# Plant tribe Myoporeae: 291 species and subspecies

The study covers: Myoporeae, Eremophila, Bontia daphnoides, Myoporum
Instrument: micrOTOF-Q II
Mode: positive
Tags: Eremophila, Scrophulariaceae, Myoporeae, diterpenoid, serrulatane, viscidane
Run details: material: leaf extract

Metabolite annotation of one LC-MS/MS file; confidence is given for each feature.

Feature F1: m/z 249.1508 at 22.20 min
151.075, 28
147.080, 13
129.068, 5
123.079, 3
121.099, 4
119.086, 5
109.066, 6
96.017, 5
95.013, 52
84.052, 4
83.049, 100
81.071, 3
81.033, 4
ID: Ion C15H21O3+, likely [M+H]+ of C15H20O3; structure open.
Chance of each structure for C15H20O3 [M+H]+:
24% Dehydrongaione, CC(C)=CC(=O)CC1(C)CCC(c2ccoc2)O1
8% 1-(furan-3-yl)-4,8-dimethylnon-7-ene-1,6-dione, CC(C)=CC(=O)CC(C)CCC(=O)c1ccoc1
7% CC(C)=CC(=O)C1C(C)CCC1(O)c1ccoc1
61% other
Peaks:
83.049 = C5H7O+
95.013 = C5H3O2+
109.066 = C7H9O+
119.086 = C9H11+
129.068 = C10H9+
147.080 = C10H11O+
151.075 = C9H11O2+ (C6H10O lost)

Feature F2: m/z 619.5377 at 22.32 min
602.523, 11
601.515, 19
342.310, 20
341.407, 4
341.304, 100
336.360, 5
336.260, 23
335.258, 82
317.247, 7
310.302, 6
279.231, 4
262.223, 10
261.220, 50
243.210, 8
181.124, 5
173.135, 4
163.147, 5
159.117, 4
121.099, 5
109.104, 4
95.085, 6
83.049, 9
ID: Ion C39H71O5+, likely [M+H]+ of C39H70O5; structure open. Class: Glycerolipids.
Peaks:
83.049 = C5H7O+
95.085 = C7H11+
159.117 = C12H15+
163.147 = C12H19+
243.210 = C18H27+
261.220 = C18H29O+
317.247 = C21H33O2+
335.258 = C21H35O3+
341.304 = C21H41O3+
601.515 = C39H69O4+ (H2O lost)

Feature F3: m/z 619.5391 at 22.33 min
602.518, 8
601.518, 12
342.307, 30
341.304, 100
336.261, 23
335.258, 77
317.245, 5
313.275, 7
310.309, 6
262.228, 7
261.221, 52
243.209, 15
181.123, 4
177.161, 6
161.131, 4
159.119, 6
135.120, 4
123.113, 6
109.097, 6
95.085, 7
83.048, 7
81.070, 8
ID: Ion C39H71O5+, likely [M+H]+ of C39H70O5; structure open. Class: Glycerolipids.
Peaks:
81.070 = C6H9+
83.048 = C5H7O+
95.085 = C7H11+
161.131 = C12H17+
181.123 = C11H17O2+
243.209 = C18H27+
261.221 = C18H29O+
313.275 = C19H37O3+
317.245 = C21H33O2+
335.258 = C21H35O3+
341.304 = C21H41O3+
601.518 = C39H69O4+ (H2O lost)

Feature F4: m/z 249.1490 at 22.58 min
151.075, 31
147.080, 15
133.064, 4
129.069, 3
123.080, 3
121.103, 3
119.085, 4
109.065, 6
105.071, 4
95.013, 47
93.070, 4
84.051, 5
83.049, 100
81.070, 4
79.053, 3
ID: Ion C15H21O3+, likely [M+H]+ of C15H20O3; structure open.
Chance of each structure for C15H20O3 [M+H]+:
24% Dehydrongaione, CC(C)=CC(=O)CC1(C)CCC(c2ccoc2)O1
8% 1-(furan-3-yl)-4,8-dimethylnon-7-ene-1,6-dione, CC(C)=CC(=O)CC(C)CCC(=O)c1ccoc1
7% CC(C)=CC(=O)C1C(C)CCC1(O)c1ccoc1
61% other
Peaks:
83.049 = C5H7O+
95.013 = C5H3O2+
109.065 = C7H9O+
147.080 = C10H11O+
151.075 = C9H11O2+ (C6H10O lost)

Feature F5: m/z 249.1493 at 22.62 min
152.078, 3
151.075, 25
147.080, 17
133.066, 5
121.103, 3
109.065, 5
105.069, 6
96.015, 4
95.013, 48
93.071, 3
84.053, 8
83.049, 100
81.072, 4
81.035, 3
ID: Ion C15H21O3+, likely [M+H]+ of C15H20O3; structure open.
Chance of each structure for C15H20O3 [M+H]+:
24% Dehydrongaione, CC(C)=CC(=O)CC1(C)CCC(c2ccoc2)O1
8% 1-(furan-3-yl)-4,8-dimethylnon-7-ene-1,6-dione, CC(C)=CC(=O)CC(C)CCC(=O)c1ccoc1
7% CC(C)=CC(=O)C1C(C)CCC1(O)c1ccoc1
61% other
Peaks:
83.049 = C5H7O+
95.013 = C5H3O2+
105.069 = C8H9+
109.065 = C7H9O+
147.080 = C10H11O+
151.075 = C9H11O2+ (C6H10O lost)

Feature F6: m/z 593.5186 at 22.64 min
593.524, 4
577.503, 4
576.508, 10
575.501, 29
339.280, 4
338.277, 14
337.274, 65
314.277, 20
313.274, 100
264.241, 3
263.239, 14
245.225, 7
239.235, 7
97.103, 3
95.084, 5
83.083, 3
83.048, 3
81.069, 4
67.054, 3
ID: Ion C37H69O5+, likely [M+H]+ of C37H68O5; structure open.
Peaks:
95.084 = C7H11+
239.235 = C16H31O+
245.225 = C18H29+
313.274 = C19H37O3+
337.274 = C21H37O3+
575.501 = C37H67O4+ (H2O lost)

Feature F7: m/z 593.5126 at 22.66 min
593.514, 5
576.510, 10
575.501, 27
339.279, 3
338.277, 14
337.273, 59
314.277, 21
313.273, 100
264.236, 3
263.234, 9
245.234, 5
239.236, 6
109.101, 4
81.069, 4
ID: Ion C37H69O5+, likely [M+H]+ of C37H68O5; structure open.
Peaks:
109.101 = C8H13+
239.236 = C16H31O+
263.234 = C18H31O+
313.273 = C19H37O3+
337.273 = C21H37O3+
575.501 = C37H67O4+ (H2O lost)
593.514 = C37H69O5+ (precursor)

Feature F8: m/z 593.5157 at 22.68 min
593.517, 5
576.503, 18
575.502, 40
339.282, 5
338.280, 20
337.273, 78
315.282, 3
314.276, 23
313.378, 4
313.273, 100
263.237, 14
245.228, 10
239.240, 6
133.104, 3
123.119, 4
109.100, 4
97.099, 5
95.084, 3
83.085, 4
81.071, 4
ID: Ion C37H69O5+, likely [M+H]+ of C37H68O5; structure open. Class: Glycerolipids.
Peaks:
109.100 = C8H13+
263.237 = C18H31O+
313.273 = C19H37O3+
337.273 = C21H37O3+
575.502 = C37H67O4+ (H2O lost)
593.517 = C37H69O5+ (precursor)

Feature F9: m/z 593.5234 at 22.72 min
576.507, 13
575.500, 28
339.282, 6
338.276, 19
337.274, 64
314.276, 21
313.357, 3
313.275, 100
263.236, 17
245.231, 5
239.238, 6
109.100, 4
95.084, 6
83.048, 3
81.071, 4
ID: Ion C37H69O5+, likely [M+H]+ of C37H68O5; structure open. Class: Glycerolipids.
Peaks:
95.084 = C7H11+
239.238 = C16H31O+
263.236 = C18H31O+
313.275 = C19H37O3+
337.274 = C21H37O3+
575.500 = C37H67O4+ (H2O lost)

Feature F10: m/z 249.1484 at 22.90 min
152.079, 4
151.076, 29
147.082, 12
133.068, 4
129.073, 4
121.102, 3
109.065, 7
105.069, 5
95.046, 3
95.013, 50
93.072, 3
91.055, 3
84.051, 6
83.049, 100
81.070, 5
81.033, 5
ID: Ion C15H21O3+, likely [M+H]+ of C15H20O3; structure open.
Chance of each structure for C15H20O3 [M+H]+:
24% Dehydrongaione, CC(C)=CC(=O)CC1(C)CCC(c2ccoc2)O1
8% 1-(furan-3-yl)-4,8-dimethylnon-7-ene-1,6-dione, CC(C)=CC(=O)CC(C)CCC(=O)c1ccoc1
7% CC(C)=CC(=O)C1C(C)CCC1(O)c1ccoc1
61% other
Peaks:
81.033 = C5H5O+
81.070 = C6H9+
83.049 = C5H7O+
95.013 = C5H3O2+
105.069 = C8H9+
109.065 = C7H9O+
151.076 = C9H11O2+ (C6H10O lost)

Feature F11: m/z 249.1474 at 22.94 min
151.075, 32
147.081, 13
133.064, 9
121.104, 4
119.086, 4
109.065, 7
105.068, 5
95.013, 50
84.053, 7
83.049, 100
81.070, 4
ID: Ion C15H21O3+, likely [M+H]+ of C15H20O3; structure open.
Chance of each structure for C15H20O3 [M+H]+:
24% Dehydrongaione, CC(C)=CC(=O)CC1(C)CCC(c2ccoc2)O1
8% 1-(furan-3-yl)-4,8-dimethylnon-7-ene-1,6-dione, CC(C)=CC(=O)CC(C)CCC(=O)c1ccoc1
7% CC(C)=CC(=O)C1C(C)CCC1(O)c1ccoc1
61% other
Peaks:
83.049 = C5H7O+
95.013 = C5H3O2+
109.065 = C7H9O+
119.086 = C9H11+
133.064 = C9H9O+
147.081 = C10H11O+
151.075 = C9H11O2+ (C6H10O lost)

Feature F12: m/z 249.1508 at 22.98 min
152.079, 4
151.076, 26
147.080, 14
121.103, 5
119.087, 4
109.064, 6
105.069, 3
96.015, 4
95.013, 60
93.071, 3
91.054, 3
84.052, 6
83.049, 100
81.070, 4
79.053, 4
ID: Ion C15H21O3+, likely [M+H]+ of C15H20O3; structure open.
Chance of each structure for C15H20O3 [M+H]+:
24% Dehydrongaione, CC(C)=CC(=O)CC1(C)CCC(c2ccoc2)O1
8% 1-(furan-3-yl)-4,8-dimethylnon-7-ene-1,6-dione, CC(C)=CC(=O)CC(C)CCC(=O)c1ccoc1
7% CC(C)=CC(=O)C1C(C)CCC1(O)c1ccoc1
61% other
Peaks:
81.070 = C6H9+
83.049 = C5H7O+
95.013 = C5H3O2+
109.064 = C7H9O+
119.087 = C9H11+
147.080 = C10H11O+
151.076 = C9H11O2+ (C6H10O lost)

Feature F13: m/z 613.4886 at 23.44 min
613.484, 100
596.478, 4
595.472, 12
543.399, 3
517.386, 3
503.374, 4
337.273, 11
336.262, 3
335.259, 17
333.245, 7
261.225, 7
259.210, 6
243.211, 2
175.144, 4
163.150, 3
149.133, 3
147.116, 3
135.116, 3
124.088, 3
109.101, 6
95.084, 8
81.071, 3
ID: Tentative composition C39H65O5+.
Peaks:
81.071 = C6H9+
95.084 = C7H11+
109.101 = C8H13+
135.116 = C10H15+
147.116 = C11H15+
149.133 = C11H17+
243.211 = C18H27+
333.245 = C21H33O3+
335.259 = C21H35O3+
337.273 = C21H37O3+
503.374 = C31H51O5+
517.386 = C32H53O5+ (C7H12 lost)
543.399 = C34H55O5+ (C5H10 lost)
595.472 = C39H63O4+ (H2O lost)
613.484 = C39H65O5+ (precursor)

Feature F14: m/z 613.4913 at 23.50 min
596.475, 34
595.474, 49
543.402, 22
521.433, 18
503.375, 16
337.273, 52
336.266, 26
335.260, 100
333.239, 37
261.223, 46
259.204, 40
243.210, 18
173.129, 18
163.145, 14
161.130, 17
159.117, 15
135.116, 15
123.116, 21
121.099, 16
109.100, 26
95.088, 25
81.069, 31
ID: Tentative composition C39H65O5+.
Peaks:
81.069 = C6H9+
109.100 = C8H13+
123.116 = C9H15+
135.116 = C10H15+
159.117 = C12H15+
243.210 = C18H27+
259.204 = C18H27O+
261.223 = C18H29O+
333.239 = C21H33O3+
335.260 = C21H35O3+
337.273 = C21H37O3+
503.375 = C31H51O5+
521.433 = C36H57O2+ (C3H8O3 lost)
543.402 = C34H55O5+ (C5H10 lost)
595.474 = C39H63O4+ (H2O lost)

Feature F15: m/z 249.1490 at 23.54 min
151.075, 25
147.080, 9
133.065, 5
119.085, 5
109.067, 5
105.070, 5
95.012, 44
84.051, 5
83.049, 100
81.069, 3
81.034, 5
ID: Ion C15H21O3+, likely [M+H]+ of C15H20O3; structure open.
Chance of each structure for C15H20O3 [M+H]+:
24% Dehydrongaione, CC(C)=CC(=O)CC1(C)CCC(c2ccoc2)O1
8% 1-(furan-3-yl)-4,8-dimethylnon-7-ene-1,6-dione, CC(C)=CC(=O)CC(C)CCC(=O)c1ccoc1
7% CC(C)=CC(=O)C1C(C)CCC1(O)c1ccoc1
61% other
Peaks:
81.034 = C5H5O+
83.049 = C5H7O+
95.012 = C5H3O2+
105.070 = C8H9+
119.085 = C9H11+
133.065 = C9H9O+
147.080 = C10H11O+
151.075 = C9H11O2+ (C6H10O lost)

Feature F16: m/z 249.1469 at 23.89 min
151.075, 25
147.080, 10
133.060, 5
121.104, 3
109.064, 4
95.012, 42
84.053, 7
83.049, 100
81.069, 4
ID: Ion C15H21O3+, likely [M+H]+ of C15H20O3; structure open.
Chance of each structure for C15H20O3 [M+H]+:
24% Dehydrongaione, CC(C)=CC(=O)CC1(C)CCC(c2ccoc2)O1
8% 1-(furan-3-yl)-4,8-dimethylnon-7-ene-1,6-dione, CC(C)=CC(=O)CC(C)CCC(=O)c1ccoc1
7% CC(C)=CC(=O)C1C(C)CCC1(O)c1ccoc1
61% other
Peaks:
81.069 = C6H9+
83.049 = C5H7O+
95.012 = C5H3O2+
147.080 = C10H11O+
151.075 = C9H11O2+ (C6H10O lost)

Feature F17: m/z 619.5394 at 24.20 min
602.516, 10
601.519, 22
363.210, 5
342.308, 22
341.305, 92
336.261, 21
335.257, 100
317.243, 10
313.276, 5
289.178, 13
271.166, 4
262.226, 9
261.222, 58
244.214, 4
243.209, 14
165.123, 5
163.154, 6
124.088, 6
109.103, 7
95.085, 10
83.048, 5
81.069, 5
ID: Ion C39H71O5+, likely [M+H]+ of C39H70O5; structure open. Class: Glycerolipids.
Peaks:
81.069 = C6H9+
83.048 = C5H7O+
95.085 = C7H11+
243.209 = C18H27+
261.222 = C18H29O+
271.166 = C18H23O2+
289.178 = C18H25O3+
313.276 = C19H37O3+
335.257 = C21H35O3+
341.305 = C21H41O3+
601.519 = C39H69O4+ (H2O lost)

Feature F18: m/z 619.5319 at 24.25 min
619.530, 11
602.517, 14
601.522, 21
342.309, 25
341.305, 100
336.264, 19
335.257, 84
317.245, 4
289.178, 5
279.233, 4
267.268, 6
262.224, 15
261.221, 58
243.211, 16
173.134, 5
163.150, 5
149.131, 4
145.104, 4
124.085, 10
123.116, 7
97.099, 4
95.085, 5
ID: Ion C39H71O5+, likely [M+H]+ of C39H70O5; structure open. Class: Glycerolipids.
Peaks:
95.085 = C7H11+
123.116 = C9H15+
173.134 = C13H17+
243.211 = C18H27+
261.221 = C18H29O+
267.268 = C18H35O+
279.233 = C18H31O2+
289.178 = C18H25O3+
317.245 = C21H33O2+
335.257 = C21H35O3+
341.305 = C21H41O3+
601.522 = C39H69O4+ (H2O lost)
619.530 = C39H71O5+ (precursor)

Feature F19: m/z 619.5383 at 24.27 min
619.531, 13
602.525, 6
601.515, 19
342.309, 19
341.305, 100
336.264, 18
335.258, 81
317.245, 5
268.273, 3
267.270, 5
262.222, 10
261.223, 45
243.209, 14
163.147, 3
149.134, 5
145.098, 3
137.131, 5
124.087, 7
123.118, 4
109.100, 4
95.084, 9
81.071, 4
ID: Ion C39H71O5+, likely [M+H]+ of C39H70O5; structure open.
Peaks:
95.084 = C7H11+
109.100 = C8H13+
137.131 = C10H17+
243.209 = C18H27+
261.223 = C18H29O+
267.270 = C18H35O+
317.245 = C21H33O2+
335.258 = C21H35O3+
341.305 = C21H41O3+
601.515 = C39H69O4+ (H2O lost)
619.531 = C39H71O5+ (precursor)

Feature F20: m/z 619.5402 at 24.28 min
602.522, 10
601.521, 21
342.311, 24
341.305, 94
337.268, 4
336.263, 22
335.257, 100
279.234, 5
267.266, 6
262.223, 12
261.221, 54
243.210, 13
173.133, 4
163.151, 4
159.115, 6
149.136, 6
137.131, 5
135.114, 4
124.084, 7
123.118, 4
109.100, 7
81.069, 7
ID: Ion C39H71O5+, likely [M+H]+ of C39H70O5; structure open. Class: Glycerolipids.
Peaks:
81.069 = C6H9+
109.100 = C8H13+
137.131 = C10H17+
159.115 = C12H15+
243.210 = C18H27+
261.221 = C18H29O+
267.266 = C18H35O+
335.257 = C21H35O3+
341.305 = C21H41O3+
601.521 = C39H69O4+ (H2O lost)

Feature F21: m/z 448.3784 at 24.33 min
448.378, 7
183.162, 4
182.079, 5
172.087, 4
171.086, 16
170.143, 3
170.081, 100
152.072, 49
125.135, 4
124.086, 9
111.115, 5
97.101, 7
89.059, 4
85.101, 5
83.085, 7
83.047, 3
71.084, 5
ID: Composition C28H50NO3+; not identified further.
Peaks:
71.084 = C5H11+
83.085 = C6H11+
85.101 = C6H13+
97.101 = C7H13+
152.072 = C8H10NO2+
170.081 = C8H12NO3+
448.378 = C28H50NO3+ (precursor)

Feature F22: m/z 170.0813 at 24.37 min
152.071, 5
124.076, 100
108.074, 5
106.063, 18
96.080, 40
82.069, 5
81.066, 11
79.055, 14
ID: Composition C8H12NO3+; not identified further.
Peaks:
79.055 = C6H7+ (C2H5NO3 lost)
96.080 = C6H10N+ (C2H2O3 lost)
124.076 = C7H10NO+ (CH2O2 lost)
152.071 = C8H10NO2+ (H2O lost)

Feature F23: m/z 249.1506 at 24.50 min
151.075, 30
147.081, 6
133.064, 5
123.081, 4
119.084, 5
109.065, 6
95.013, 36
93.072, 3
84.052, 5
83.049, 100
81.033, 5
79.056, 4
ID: Ion C15H21O3+, likely [M+H]+ of C15H20O3; structure open.
Chance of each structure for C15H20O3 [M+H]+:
24% Dehydrongaione, CC(C)=CC(=O)CC1(C)CCC(c2ccoc2)O1
8% 1-(furan-3-yl)-4,8-dimethylnon-7-ene-1,6-dione, CC(C)=CC(=O)CC(C)CCC(=O)c1ccoc1
7% CC(C)=CC(=O)C1C(C)CCC1(O)c1ccoc1
61% other
Peaks:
81.033 = C5H5O+
83.049 = C5H7O+
95.013 = C5H3O2+
109.065 = C7H9O+
119.084 = C9H11+
133.064 = C9H9O+
147.081 = C10H11O+
151.075 = C9H11O2+ (C6H10O lost)

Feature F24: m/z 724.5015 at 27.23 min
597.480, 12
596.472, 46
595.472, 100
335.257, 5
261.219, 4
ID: Composition C40H71NO8P+; not identified further. Class: Glycerophospholipids.
Peaks:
261.219 = C18H29O+
335.257 = C21H35O3+

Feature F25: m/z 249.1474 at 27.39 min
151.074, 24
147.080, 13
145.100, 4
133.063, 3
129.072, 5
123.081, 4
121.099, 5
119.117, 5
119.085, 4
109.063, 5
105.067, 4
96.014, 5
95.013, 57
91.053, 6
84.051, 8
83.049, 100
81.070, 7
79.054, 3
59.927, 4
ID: Ion C15H21O3+, likely [M+H]+ of C15H20O3; structure open.
Chance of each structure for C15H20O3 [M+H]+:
24% Dehydrongaione, CC(C)=CC(=O)CC1(C)CCC(c2ccoc2)O1
8% 1-(furan-3-yl)-4,8-dimethylnon-7-ene-1,6-dione, CC(C)=CC(=O)CC(C)CCC(=O)c1ccoc1
7% CC(C)=CC(=O)C1C(C)CCC1(O)c1ccoc1
61% other
Peaks:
81.070 = C6H9+
83.049 = C5H7O+
91.053 = C7H7+
95.013 = C5H3O2+
119.085 = C9H11+
147.080 = C10H11O+
151.074 = C9H11O2+ (C6H10O lost)

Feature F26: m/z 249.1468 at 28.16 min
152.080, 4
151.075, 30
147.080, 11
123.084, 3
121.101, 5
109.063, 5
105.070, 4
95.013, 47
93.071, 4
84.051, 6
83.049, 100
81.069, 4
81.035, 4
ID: Ion C15H21O3+, likely [M+H]+ of C15H20O3; structure open.
Chance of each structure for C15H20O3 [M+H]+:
24% Dehydrongaione, CC(C)=CC(=O)CC1(C)CCC(c2ccoc2)O1
8% 1-(furan-3-yl)-4,8-dimethylnon-7-ene-1,6-dione, CC(C)=CC(=O)CC(C)CCC(=O)c1ccoc1
7% CC(C)=CC(=O)C1C(C)CCC1(O)c1ccoc1
61% other
Peaks:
81.069 = C6H9+
83.049 = C5H7O+
93.071 = C7H9+
95.013 = C5H3O2+
109.063 = C7H9O+
121.101 = C9H13+
147.080 = C10H11O+
151.075 = C9H11O2+ (C6H10O lost)

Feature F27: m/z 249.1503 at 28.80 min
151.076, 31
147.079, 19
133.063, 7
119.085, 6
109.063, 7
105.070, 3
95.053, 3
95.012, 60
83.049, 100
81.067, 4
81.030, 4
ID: Ion C15H21O3+, likely [M+H]+ of C15H20O3; structure open.
Chance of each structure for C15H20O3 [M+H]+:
24% Dehydrongaione, CC(C)=CC(=O)CC1(C)CCC(c2ccoc2)O1
8% 1-(furan-3-yl)-4,8-dimethylnon-7-ene-1,6-dione, CC(C)=CC(=O)CC(C)CCC(=O)c1ccoc1
7% CC(C)=CC(=O)C1C(C)CCC1(O)c1ccoc1
61% other
Peaks:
83.049 = C5H7O+
95.012 = C5H3O2+
109.063 = C7H9O+
119.085 = C9H11+
133.063 = C9H9O+
147.079 = C10H11O+
151.076 = C9H11O2+ (C6H10O lost)
